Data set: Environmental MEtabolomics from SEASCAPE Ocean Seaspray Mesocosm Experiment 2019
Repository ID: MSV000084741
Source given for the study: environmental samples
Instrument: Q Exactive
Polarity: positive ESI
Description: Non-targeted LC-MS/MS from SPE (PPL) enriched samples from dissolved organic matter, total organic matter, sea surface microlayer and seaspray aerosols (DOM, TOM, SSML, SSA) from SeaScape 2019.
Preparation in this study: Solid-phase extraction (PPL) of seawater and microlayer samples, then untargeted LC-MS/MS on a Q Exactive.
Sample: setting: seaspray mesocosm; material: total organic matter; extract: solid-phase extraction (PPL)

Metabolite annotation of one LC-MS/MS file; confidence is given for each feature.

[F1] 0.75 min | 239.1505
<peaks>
Mz 81.045 Int 12.4 <C4H5N2+>
Mz 101.060 Int 4.1 <C5H9O2+>
Mz 118.086 Int 7.7 <C5H12NO2+>
Mz 122.071 Int 78.7 <C6H8N3+>
Mz 123.079 Int 23.7 <C6H9N3+•>
Mz 124.087 Int 28.1 <C6H10N3+>
Mz 139.098 Int 30.7 <C6H11N4+>
Mz 140.082 Int 3.7 <C6H10N3O+>
Mz 192.113 Int 3.1
Mz 204.113 Int 3.6 <C11H14N3O+>
Mz 209.140 Int 33.6 <C10H17N4O+>
Mz 221.140 Int 7.6
Mz 222.124 Int 6.2 <C11H16N3O2+>
Mz 239.151 Int 100.0 <precursor>
</peaks>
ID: Composition C11H19N4O2+; not identified further. Class: Diazines. Estimated probability 0.99.

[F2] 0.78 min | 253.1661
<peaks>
Mz 81.045 Int 16.1 <C4H5N2+>
Mz 100.076 Int 5.4 <C5H10NO+>
Mz 110.071 Int 12.3 <C5H8N3+>
Mz 122.072 Int 100.0 <C6H8N3+>
Mz 123.080 Int 30.4 <C8H11O+>
Mz 124.087 Int 39.7 <C6H10N3+>
Mz 131.094 Int 3.1
Mz 132.102 Int 18.9 <C6H14NO2+>
Mz 204.114 Int 4.9 <C11H14N3O+>
Mz 208.145 Int 3.2
Mz 218.129 Int 4.8 <C12H16N3O+>
Mz 221.140 Int 18.5
Mz 235.157 Int 3.7
Mz 236.086 Int 3.6
Mz 236.140 Int 8.7 <C12H18N3O2+>
Mz 253.167 Int 86.9 <precursor>
</peaks>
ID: Composition C12H21N4O2+; not identified further. Estimated probability 0.99.

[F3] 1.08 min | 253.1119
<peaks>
Mz 81.044 Int 5.7 <C4H5N2+>
Mz 110.071 Int 100.0 <C5H8N3+>
Mz 120.081 Int 4.0
Mz 122.071 Int 50.0 <C6H8N3+>
Mz 123.079 Int 11.0 <C6H9N3+•>
Mz 124.087 Int 13.4 <C6H10N3+>
Mz 132.102 Int 4.5
Mz 137.082 Int 8.2 <C6H9N4+>
Mz 139.098 Int 5.6 <C6H11N4+>
Mz 144.048 Int 18.9 <C6H10NOS+>
Mz 193.109 Int 64.6 <C9H13N4O+>
Mz 204.113 Int 5.6 <C11H14N3O+>
Mz 208.097 Int 8.6
Mz 219.124 Int 3.3
Mz 221.140 Int 19.0
Mz 225.134 Int 3.5
Mz 236.140 Int 3.3
Mz 253.109 Int 26.9 <precursor>
</peaks>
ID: Level 4: C11H16N4OS | [M+H]+.

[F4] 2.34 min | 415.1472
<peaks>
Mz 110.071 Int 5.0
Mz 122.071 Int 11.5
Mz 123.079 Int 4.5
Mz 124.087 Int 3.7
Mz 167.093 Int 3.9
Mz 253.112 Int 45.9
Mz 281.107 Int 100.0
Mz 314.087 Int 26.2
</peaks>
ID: Not annotated.

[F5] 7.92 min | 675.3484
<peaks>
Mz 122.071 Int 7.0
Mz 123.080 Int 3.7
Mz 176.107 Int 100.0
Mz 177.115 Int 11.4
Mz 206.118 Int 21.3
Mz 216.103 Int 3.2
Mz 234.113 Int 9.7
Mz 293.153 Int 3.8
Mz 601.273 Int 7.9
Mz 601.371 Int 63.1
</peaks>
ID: Unassigned.

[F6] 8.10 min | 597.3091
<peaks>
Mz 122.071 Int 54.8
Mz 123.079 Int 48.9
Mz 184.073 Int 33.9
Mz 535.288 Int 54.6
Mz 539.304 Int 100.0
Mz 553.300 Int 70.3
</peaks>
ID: Not annotated.

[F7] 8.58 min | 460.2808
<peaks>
Mz 81.045 Int 1.0 <C4H5N2+>
Mz 122.071 Int 14.9 <C6H8N3+>
Mz 123.079 Int 6.1 <C6H9N3+•>
Mz 124.087 Int 0.9 <C6H10N3+>
Mz 135.081 Int 1.3 <C9H11O+>
Mz 139.098 Int 1.0
Mz 189.127 Int 1.0 <C13H17O+>
Mz 204.113 Int 1.3 <C11H14N3O+>
Mz 207.138 Int 0.9 <C13H19O2+>
Mz 217.123 Int 1.0 <C14H17O2+>
Mz 223.133 Int 1.3 <C13H19O3+>
Mz 233.116 Int 1.3 <C14H17O3+>
Mz 341.210 Int 0.9 <C22H29O3+>
Mz 353.211 Int 0.9 <C23H29O3+>
Mz 364.228 Int 2.0 <C24H30NO2+>
Mz 382.238 Int 2.7 <C24H32NO3+>
Mz 400.248 Int 1.6 <C24H34NO4+>
Mz 418.259 Int 4.7 <C24H36NO5+>
Mz 419.262 Int 1.2
Mz 442.271 Int 1.6 <C25H36N3O4+>
Mz 443.254 Int 3.3 <C25H35N2O5+>
Mz 460.281 Int 100.0 <precursor>
</peaks>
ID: Tentative composition C25H38N3O5+. Estimated probability 0.78.

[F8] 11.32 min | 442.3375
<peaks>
Mz 57.033 Int 7.6 <C3H5O+>
Mz 59.049 Int 100.0 <C3H7O+>
Mz 73.065 Int 11.6 <C4H9O+>
Mz 99.081 Int 7.1 <C6H11O+>
Mz 115.076 Int 12.2 <C6H11O2+>
Mz 117.055 Int 8.3 <C5H9O3+>
Mz 117.091 Int 82.3 <C6H13O2+>
Mz 131.070 Int 12.0 <C6H11O3+>
Mz 143.106 Int 7.4 <C8H15O2+>
Mz 145.085 Int 5.4 <C7H13O3+>
Mz 157.166 Int 5.0
Mz 175.133 Int 11.6 <C9H19O3+>
Mz 199.017 Int 4.7
Mz 207.188 Int 4.6
Mz 212.074 Int 5.0
Mz 230.061 Int 4.7
Mz 285.098 Int 7.3
Mz 317.125 Int 8.8
Mz 334.868 Int 4.5
Mz 388.211 Int 14.3
Mz 424.180 Int 70.7
Mz 442.341 Int 13.5 <precursor>
</peaks>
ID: [M+NH4]+ of C21H44O8: PPG (7), CC(O)COC(C)COC(C)COC(C)COC(C)COC(C)COC(C)CO. Estimated probability 0.90.
Possible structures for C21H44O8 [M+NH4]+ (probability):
  PPG (7), CC(O)COC(C)COC(C)COC(C)COC(C)COC(C)COC(C)CO: 90%
  none of these: 10%

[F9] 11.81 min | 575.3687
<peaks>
Mz 98.097 Int 3.9
Mz 110.096 Int 4.8 <C7H12N+>
Mz 122.072 Int 3.9
Mz 124.112 Int 3.4
Mz 152.143 Int 3.9
Mz 170.154 Int 3.2
Mz 177.092 Int 3.9
Mz 179.107 Int 4.3 <C11H15O2+>
Mz 318.245 Int 3.3
Mz 469.305 Int 6.0 <C28H41N2O4+>
Mz 487.326 Int 3.3
Mz 521.336 Int 5.3 <C32H45N2O4+>
Mz 539.282 Int 3.4
Mz 539.348 Int 38.5 <C32H47N2O5+>
Mz 557.251 Int 6.5
Mz 557.290 Int 8.9
Mz 557.359 Int 100.0 <C32H49N2O6+>
Mz 575.370 Int 67.3 <precursor>
</peaks>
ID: Tentative composition C32H51N2O7+. Estimated probability 0.63.

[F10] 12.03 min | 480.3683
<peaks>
Mz 95.085 Int 19.0 <C7H11+>
Mz 102.055 Int 11.7 <C4H8NO2+>
Mz 107.086 Int 7.3 <C8H11+>
Mz 109.101 Int 9.0 <C8H13+>
Mz 119.086 Int 6.4 <C9H11+>
Mz 121.101 Int 7.8 <C9H13+>
Mz 135.117 Int 17.8 <C10H15+>
Mz 156.102 Int 37.6 <C8H14NO2+>
Mz 161.133 Int 11.2 <C12H17+>
Mz 210.186 Int 11.6 <C13H24NO+>
Mz 220.169 Int 8.7 <C14H22NO+>
Mz 238.180 Int 68.6 <C14H24NO2+>
Mz 266.212 Int 8.4 <C16H28NO2+>
Mz 274.069 Int 23.9
Mz 284.222 Int 10.1 <C16H30NO3+>
Mz 294.207 Int 42.1 <C17H28NO3+>
Mz 312.217 Int 100.0 <C17H30NO4+>
Mz 370.311 Int 21.9 <C25H40NO+>
Mz 388.321 Int 15.3 <C25H42NO2+>
Mz 426.337 Int 11.9 <C28H44NO2+>
Mz 444.348 Int 24.4 <C28H46NO3+>
Mz 462.357 Int 28.5 <C28H48NO4+>
</peaks>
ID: Composition C28H50NO5+; not identified further. Estimated probability 1.00.

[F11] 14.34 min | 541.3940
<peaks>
Mz 57.033 Int 7.3 <C3H5O+>
Mz 59.049 Int 100.0 <C3H7O+>
Mz 99.080 Int 5.0 <C6H11O+>
Mz 104.107 Int 6.7
Mz 115.075 Int 9.4 <C6H11O2+>
Mz 117.091 Int 36.9 <C6H13O2+>
Mz 149.023 Int 13.8 <C8H5O3+>
Mz 149.060 Int 5.4 <C9H9O2+>
Mz 193.049 Int 7.4 <C10H9O4+>
Mz 397.022 Int 12.2
Mz 407.033 Int 5.6
Mz 415.032 Int 9.9
Mz 459.069 Int 6.2
Mz 503.334 Int 5.3
</peaks>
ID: C27H57O10+; most likely C27H56O10 as [M+H]+. No structure assigned. Class: Organooxygen compounds. Estimated probability 0.92.
Possible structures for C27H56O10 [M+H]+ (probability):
  PPG (9), CC(O)COC(C)COC(C)COC(C)COC(C)COC(C)COC(C)COC(C)COC(C)CO: 28%
  none of these: 72%

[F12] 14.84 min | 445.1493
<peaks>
Mz 69.070 Int 13.8 <C5H9+>
Mz 95.086 Int 4.9 <C7H11+>
Mz 109.101 Int 4.9 <C8H13+>
Mz 119.085 Int 4.9 <C9H11+>
Mz 133.101 Int 4.4 <C10H13+>
Mz 149.023 Int 100.0 <C8H5O3+>
Mz 150.026 Int 7.3
Mz 163.039 Int 9.1 <C9H7O3+>
Mz 163.112 Int 5.1 <C11H15O+>
Mz 164.043 Int 5.9
Mz 173.096 Int 4.2 <C12H13O+>
Mz 189.054 Int 5.3 <C11H9O3+>
Mz 193.050 Int 75.1 <C10H9O4+>
Mz 207.101 Int 3.9
Mz 217.086 Int 17.2 <C13H13O3+>
Mz 235.096 Int 22.3 <C13H15O4+>
Mz 261.112 Int 5.3 <C15H17O4+>
Mz 279.124 Int 8.9
Mz 324.119 Int 5.2
Mz 341.065 Int 22.6 <C18H13O7+>
Mz 359.075 Int 22.5 <C18H15O8+>
Mz 427.144 Int 5.0
</peaks>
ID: C23H25O9+; most likely C23H24O9 as [M+H]+. No structure assigned. Estimated probability 0.84.

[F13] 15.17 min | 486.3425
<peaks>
Mz 86.096 Int 4.0
Mz 104.107 Int 100.0 <C5H14NO+>
Mz 105.110 Int 5.0
Mz 132.102 Int 30.9 <C6H14NO2+>
Mz 178.107 Int 10.0 <C7H16NO4+>
</peaks>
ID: Composition C26H48NO7+; not identified further. Estimated probability 0.92.

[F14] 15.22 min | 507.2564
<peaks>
Mz 69.070 Int 27.0 <C5H9+>
Mz 104.107 Int 29.8
Mz 132.101 Int 12.7
Mz 143.034 Int 10.6 <C6H7O4+>
Mz 149.023 Int 100.0 <C8H5O3+>
Mz 150.028 Int 9.9
Mz 185.042 Int 44.9 <C6H10NaO5+>
Mz 189.055 Int 8.7 <C11H9O3+>
Mz 193.050 Int 90.9 <C10H9O4+>
Mz 194.054 Int 9.3
Mz 203.053 Int 96.8 <C6H12NaO6+>
Mz 207.066 Int 12.3 <C11H11O4+>
Mz 217.086 Int 87.9 <C13H13O3+>
Mz 218.091 Int 11.7
Mz 219.176 Int 9.0
Mz 235.097 Int 16.3 <C13H15O4+>
Mz 255.086 Int 14.3 <C12H15O6+>
Mz 259.079 Int 70.4 <C9H16NaO7+>
Mz 261.112 Int 11.9 <C15H17O4+>
Mz 279.123 Int 17.0 <C15H19O5+>
Mz 303.162 Int 9.9
Mz 345.204 Int 38.0 <C19H30NaO4+>
</peaks>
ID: Composition C25H40NaO9+; not identified further. This ion alone may not settle the call. Estimated probability 0.90.

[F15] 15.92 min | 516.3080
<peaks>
Mz 56.024 Int 4.9
Mz 72.905 Int 4.9
Mz 86.096 Int 17.3 <C5H12N+>
Mz 97.950 Int 4.5
Mz 125.000 Int 10.7 <C2H6O4P+>
Mz 144.058 Int 6.0
Mz 155.199 Int 6.2
Mz 184.073 Int 100.0 <C5H15NO4P+>
Mz 217.781 Int 4.9
</peaks>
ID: Lipid LPC 18:4 (C26H46NO7P, [M+H]+); chains and positions are not fixed. Estimated probability 0.91.

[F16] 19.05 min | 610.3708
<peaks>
Mz 57.070 Int 8.6 <C4H9+>
Mz 69.070 Int 10.6 <C5H9+>
Mz 71.085 Int 15.5 <C5H11+>
Mz 81.070 Int 13.0 <C6H9+>
Mz 83.085 Int 58.9 <C6H11+>
Mz 85.101 Int 15.1 <C6H13+>
Mz 95.085 Int 25.8 <C7H11+>
Mz 109.101 Int 15.0 <C8H13+>
Mz 111.080 Int 51.2 <C7H11O+>
Mz 123.117 Int 9.6 <C9H15+>
Mz 129.091 Int 23.0 <C7H13O2+>
Mz 139.075 Int 15.0 <C8H11O2+>
Mz 157.086 Int 41.7 <C8H13O3+>
Mz 175.096 Int 100.0 <C8H15O4+>
Mz 182.118 Int 8.6 <C10H16NO2+>
Mz 184.073 Int 8.3 <C5H15NO4P+>
Mz 200.128 Int 13.4 <C10H18NO3+>
Mz 213.112 Int 28.3 <C11H17O4+>
Mz 231.122 Int 14.0 <C11H19O5+>
Mz 239.236 Int 10.5 <C16H31O+>
Mz 313.274 Int 13.8 <C19H37O3+>
Mz 469.352 Int 53.8 <C27H49O6+>
</peaks>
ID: Composition C29H57NO10P+; not identified further. Estimated probability 1.00.

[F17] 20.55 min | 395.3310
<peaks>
Mz 69.070 Int 22.9 <C5H9+>
Mz 81.070 Int 9.3 <C6H9+>
Mz 83.085 Int 15.3 <C6H11+>
Mz 95.086 Int 11.2 <C7H11+>
Mz 109.101 Int 11.2 <C8H13+>
Mz 159.117 Int 8.0 <C12H15+>
Mz 199.148 Int 12.7 <C15H19+>
Mz 211.149 Int 11.9 <C16H19+>
Mz 213.164 Int 13.1 <C16H21+>
Mz 237.164 Int 11.5 <C18H21+>
Mz 251.180 Int 21.4 <C19H23+>
Mz 253.196 Int 10.5 <C19H25+>
Mz 265.196 Int 8.3 <C20H25+>
Mz 269.227 Int 14.0 <C20H29+>
Mz 293.227 Int 34.3 <C22H29+>
Mz 307.243 Int 19.3 <C23H31+>
Mz 311.237 Int 32.2 <C22H31O+>
Mz 325.253 Int 8.4 <C23H33O+>
Mz 335.273 Int 13.5 <C25H35+>
Mz 377.321 Int 54.6 <C28H41+>
Mz 384.000 Int 8.4
Mz 395.331 Int 100.0 <precursor>
</peaks>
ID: Composition C28H43O+; not identified further. Class: Steroids and steroid derivatives. Estimated probability 1.00.
Possible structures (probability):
  ergosta-5,7,22,24(28)-tetraen-3beta-ol, C=C(C=CC(C)C1CCC2C3=CC=C4CC(O)CCC4(C)C3CCC21C)C(C)C as [M+H]+: 6%
  Cerevisterol, CC(C)C(C)C=CC(C)C1CCC2C3=CC(O)C4(O)CC(O)CCC4(C)C3CCC21C as [M+H-2H2O]+: 4%
  none of these: 90%

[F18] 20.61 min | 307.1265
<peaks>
Mz 136.022 Int 5.1 <C7H6NS+>
Mz 158.097 Int 77.9 <C11H12N+>
Mz 172.112 Int 14.6 <C12H14N+>
Mz 251.064 Int 50.9 <C15H11N2S+>
Mz 264.072 Int 5.3
Mz 265.080 Int 6.3 <C16H13N2S+>
Mz 292.103 Int 5.2
Mz 307.127 Int 100.0 <precursor>
</peaks>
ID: C19H19N2S+; most likely C19H18N2S as [M+H]+. No structure assigned. Estimated probability 0.91.
Possible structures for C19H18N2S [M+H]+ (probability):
  2-(2,2,4-trimethylquinolin-1-yl)-1,3-benzothiazole, CC1=CC(C)(C)N(c2nc3ccccc3s2)c2ccccc21: 36%
  none of these: 64%

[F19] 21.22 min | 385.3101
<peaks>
Mz 55.054 Int 8.2 <C4H7+>
Mz 69.070 Int 8.9 <C5H9+>
Mz 81.070 Int 9.1 <C6H9+>
Mz 95.085 Int 6.5 <C7H11+>
Mz 97.101 Int 100.0 <C7H13+>
Mz 107.085 Int 6.0 <C8H11+>
Mz 109.101 Int 5.8 <C8H13+>
Mz 121.101 Int 4.7 <C9H13+>
Mz 123.117 Int 4.1 <C9H15+>
Mz 133.101 Int 5.0 <C10H13+>
Mz 135.117 Int 6.4 <C10H15+>
Mz 147.117 Int 4.1 <C11H15+>
Mz 157.101 Int 5.5 <C12H13+>
Mz 159.117 Int 7.8 <C12H15+>
Mz 175.112 Int 9.9 <C12H15O+>
Mz 253.195 Int 10.1 <C19H25+>
Mz 269.190 Int 4.9 <C19H25O+>
Mz 271.206 Int 13.9 <C19H27O+>
Mz 289.217 Int 4.3 <C19H29O2+>
Mz 349.289 Int 7.7 <C26H37+>
Mz 367.300 Int 25.8 <C26H39O+>
Mz 385.311 Int 92.8 <precursor>
</peaks>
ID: Composition C26H41O2+; not identified further. Estimated probability 1.00.

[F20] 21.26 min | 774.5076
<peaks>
Mz 86.096 Int 15.0 <C5H12N+>
Mz 104.107 Int 3.5
Mz 125.000 Int 12.2 <C2H6O4P+>
Mz 184.073 Int 100.0 <C5H15NO4P+>
</peaks>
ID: phosphatidylcholine; PC 36:8; C44H72NO8P; [M+H]+. Sum composition; the individual chains are not resolved.
